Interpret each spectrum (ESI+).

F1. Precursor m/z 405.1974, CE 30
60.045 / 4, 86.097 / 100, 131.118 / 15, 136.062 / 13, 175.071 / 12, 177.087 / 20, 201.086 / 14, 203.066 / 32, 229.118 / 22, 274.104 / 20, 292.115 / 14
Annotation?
Assigned ions: 203.066 C7H11N2O5+, 86.097 C5H12N+. Ion C16H29N4O8+, likely [M+H]+ of C16H28N4O8; structure open. Class: Polypeptides. Eluted at 5.5 min.
Structure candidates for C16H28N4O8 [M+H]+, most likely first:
- CC(C)CC(N)C(=O)NC(CC(=O)O)C(=O)NC(CO)C(=O)NC(C)C(=O)O (in silico): 0.09
- CCC(C)C(N)C(=O)NC(CC(=O)O)C(=O)NC(CO)C(=O)NC(C)C(=O)O (in silico): 0.04
- not listed: 0.87

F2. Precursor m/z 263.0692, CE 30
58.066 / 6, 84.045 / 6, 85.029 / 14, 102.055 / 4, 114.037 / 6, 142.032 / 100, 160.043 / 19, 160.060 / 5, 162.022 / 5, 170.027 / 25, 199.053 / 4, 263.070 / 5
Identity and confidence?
Composition C9H15N2O5S+; not identified further. Class: Carboxylic acids and derivatives. Eluted at 5.6 min.
Structure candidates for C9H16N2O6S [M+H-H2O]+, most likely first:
- O=C(O)CCC(O)NC(CS)C(=O)NCC(=O)O (in silico): 0.16
- not listed: 0.84

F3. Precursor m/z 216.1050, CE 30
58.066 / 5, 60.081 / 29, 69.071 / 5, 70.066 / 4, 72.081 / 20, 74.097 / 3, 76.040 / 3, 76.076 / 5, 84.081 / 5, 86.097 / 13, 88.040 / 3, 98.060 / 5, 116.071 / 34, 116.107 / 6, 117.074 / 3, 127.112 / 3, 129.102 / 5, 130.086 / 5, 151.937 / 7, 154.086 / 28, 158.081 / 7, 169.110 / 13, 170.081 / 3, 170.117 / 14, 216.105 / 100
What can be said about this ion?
Tentative composition C10H18NO2S+. Eluted at 5.7 min.

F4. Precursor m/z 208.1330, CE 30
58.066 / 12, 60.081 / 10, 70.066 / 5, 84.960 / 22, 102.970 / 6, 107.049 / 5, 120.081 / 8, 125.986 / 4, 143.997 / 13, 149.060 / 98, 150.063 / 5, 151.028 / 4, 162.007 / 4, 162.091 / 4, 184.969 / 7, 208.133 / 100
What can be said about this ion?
Fragments: 149.060 C9H9O2+, 120.081 C8H10N+, 107.049 C7H7O+, 70.066 C4H8N+, 60.081 C3H10N+, 58.066 C3H8N+. Composition C12H18NO2+; not identified further. Eluted at 5.6 min.

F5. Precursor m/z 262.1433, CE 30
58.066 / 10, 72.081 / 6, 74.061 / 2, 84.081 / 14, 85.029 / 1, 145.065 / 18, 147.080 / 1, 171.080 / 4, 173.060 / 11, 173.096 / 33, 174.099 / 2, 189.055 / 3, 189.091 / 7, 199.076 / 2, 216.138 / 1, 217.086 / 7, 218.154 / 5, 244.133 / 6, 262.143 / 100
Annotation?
Assigned ions: 173.096 C12H13O+, 145.065 C10H9O+, 84.081 C5H10N+. Composition C15H20NO3+; not identified further. Eluted at 5.7 min.

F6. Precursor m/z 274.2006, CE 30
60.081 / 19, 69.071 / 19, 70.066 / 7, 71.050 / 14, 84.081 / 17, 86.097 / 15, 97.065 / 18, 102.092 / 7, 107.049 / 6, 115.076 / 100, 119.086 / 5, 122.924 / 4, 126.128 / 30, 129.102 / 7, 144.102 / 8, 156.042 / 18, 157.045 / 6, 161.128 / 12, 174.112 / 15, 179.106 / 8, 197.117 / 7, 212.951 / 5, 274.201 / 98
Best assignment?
Fragments: 126.128 C8H16N+, 115.076 C6H11O2+, 69.071 C5H9+, 60.081 C3H10N+. Composition C14H28NO4+; not identified further. Eluted at 5.5 min.

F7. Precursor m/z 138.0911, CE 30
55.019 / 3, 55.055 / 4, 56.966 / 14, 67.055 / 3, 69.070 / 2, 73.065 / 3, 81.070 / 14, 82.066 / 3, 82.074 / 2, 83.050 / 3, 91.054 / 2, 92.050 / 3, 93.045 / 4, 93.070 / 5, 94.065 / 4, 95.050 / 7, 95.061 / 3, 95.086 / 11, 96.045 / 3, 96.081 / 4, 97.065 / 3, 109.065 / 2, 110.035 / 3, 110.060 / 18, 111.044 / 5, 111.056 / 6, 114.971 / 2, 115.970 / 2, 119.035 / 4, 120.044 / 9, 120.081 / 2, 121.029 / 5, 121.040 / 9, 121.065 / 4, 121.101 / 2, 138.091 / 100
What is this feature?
Composition C8H12NO+; not identified further. Eluted at 5.8 min.
Structure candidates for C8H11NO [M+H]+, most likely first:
- Tyramine, NCCc1ccc(O)cc1: 0.08
- 4-Methoxybenzylamine, COc1ccc(CN)cc1: 0.03
- not listed: 0.89

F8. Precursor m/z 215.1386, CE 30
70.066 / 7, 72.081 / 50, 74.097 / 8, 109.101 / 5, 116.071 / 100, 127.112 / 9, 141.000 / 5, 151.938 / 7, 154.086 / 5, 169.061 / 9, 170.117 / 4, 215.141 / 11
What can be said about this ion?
Peaks explained: 116.071 C5H10NO2+, 72.081 C4H10N+, 70.066 C4H8N+. Level 3: C10H18N2O3 | [M+H]+ | Valylproline or isomer | NC(C(=O)N1CCCC1C(=O)O)C(C)C. Compound class: Carboxylic acids and derivatives. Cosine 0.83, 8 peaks. Eluted at 5.6 min.

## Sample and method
Organism: Mus musculus
Instrument: Thermo Q Exactive Orbitrap
Time: day 21 after surgery
Method: positive mode
Strain: C57BL/6
Material: kidney
Treatment: sham surgery
This injection: chromatography: Reversed phase; ACQUITY UPLC® HSS T3 column
Project: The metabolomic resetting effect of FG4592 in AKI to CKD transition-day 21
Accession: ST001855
